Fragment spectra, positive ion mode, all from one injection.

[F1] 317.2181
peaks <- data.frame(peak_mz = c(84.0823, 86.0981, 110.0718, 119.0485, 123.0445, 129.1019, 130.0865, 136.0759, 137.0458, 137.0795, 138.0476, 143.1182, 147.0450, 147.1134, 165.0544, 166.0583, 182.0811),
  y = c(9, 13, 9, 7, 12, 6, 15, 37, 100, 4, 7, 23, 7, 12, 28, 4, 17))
C14H29N4O4+; most likely C14H28N4O4 as [M+H]+. No structure assigned. Class: Polypeptides. Eluted at 0.5 min.
Candidates for C14H28N4O4 [M+H]+, with the chance of each: glycylisoleucyllysine, CCC(C)C(NC(=O)CN)C(=O)NC(CCCCN)C(=O)O 0.06 | leucylglycyllysine, CC(C)CC(N)C(=O)NCC(=O)NC(CCCCN)C(=O)O 0.03 | isoleucylglycyllysine, CCC(C)C(N)C(=O)NCC(=O)NC(CCCCN)C(=O)O 0.03 | something else 0.88
Annotated peaks: 165.0544 = C9H9O3+ | 147.0450 = C9H7O2+ | 143.1182 = C7H15N2O+ | 137.0458 = C5H5N4O+ | 123.0445 = C7H7O2+ | 110.0718 = C5H8N3+

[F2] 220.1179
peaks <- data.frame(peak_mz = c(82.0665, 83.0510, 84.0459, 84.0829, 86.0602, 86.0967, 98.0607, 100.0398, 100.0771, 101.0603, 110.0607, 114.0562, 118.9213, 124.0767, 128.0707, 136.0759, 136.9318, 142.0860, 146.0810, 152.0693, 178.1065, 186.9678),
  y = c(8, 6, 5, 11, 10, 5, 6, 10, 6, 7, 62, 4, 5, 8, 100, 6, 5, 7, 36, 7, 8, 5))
C9H18NO5+; most likely C9H17NO5 as [M+H]+. No structure assigned. Class: Organooxygen compounds. Eluted at 0.9 min.
Candidates for C9H17NO5 [M+H]+, with the chance of each: COC1OC(C)C(NC(C)=O)C(O)C1O (in silico) 0.04 | N-(2,4-dihydroxy-5-methoxy-6-methyloxan-3-yl)acetamide, COC1C(C)OC(O)C(NC(C)=O)C1O 0.04 | COC1C(O)OC(C)C(NC(C)=O)C1O 0.03 | something else 0.89
Annotated peaks: 146.0810 = C6H12NO3+ | 142.0860 = C7H12NO2+ | 128.0707 = C6H10NO2+ | 124.0767 = C7H10NO+ | 114.0562 = C5H8NO2+ | 110.0607 = C6H8NO+ | 101.0603 = C5H9O2+ | 100.0398 = C4H6NO2+ | 98.0607 = C5H8NO+ | 86.0967 = C5H12N+ | 86.0602 = C4H8NO+

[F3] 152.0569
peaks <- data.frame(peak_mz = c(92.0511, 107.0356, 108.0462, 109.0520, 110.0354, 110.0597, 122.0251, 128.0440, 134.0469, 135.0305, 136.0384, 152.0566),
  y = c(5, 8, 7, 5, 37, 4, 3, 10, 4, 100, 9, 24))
Neutral formula C5H5N5O ([M+H]+); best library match guanine, SMILES n1c(N)[nH]c2nc[nH]c2c1=O. (Organoheterocyclic compounds > Imidazopyrimidines). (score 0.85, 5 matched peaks). Eluted at 0.9 min.
Annotated peaks: 152.0566 = precursor | 135.0305 = C5H3N4O+ | 134.0469 = C5H4N5+ | 110.0354 = C4H4N3O+ | 109.0520 = C4H5N4+

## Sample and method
Source: Mus musculus
Acquired on: maXis
Study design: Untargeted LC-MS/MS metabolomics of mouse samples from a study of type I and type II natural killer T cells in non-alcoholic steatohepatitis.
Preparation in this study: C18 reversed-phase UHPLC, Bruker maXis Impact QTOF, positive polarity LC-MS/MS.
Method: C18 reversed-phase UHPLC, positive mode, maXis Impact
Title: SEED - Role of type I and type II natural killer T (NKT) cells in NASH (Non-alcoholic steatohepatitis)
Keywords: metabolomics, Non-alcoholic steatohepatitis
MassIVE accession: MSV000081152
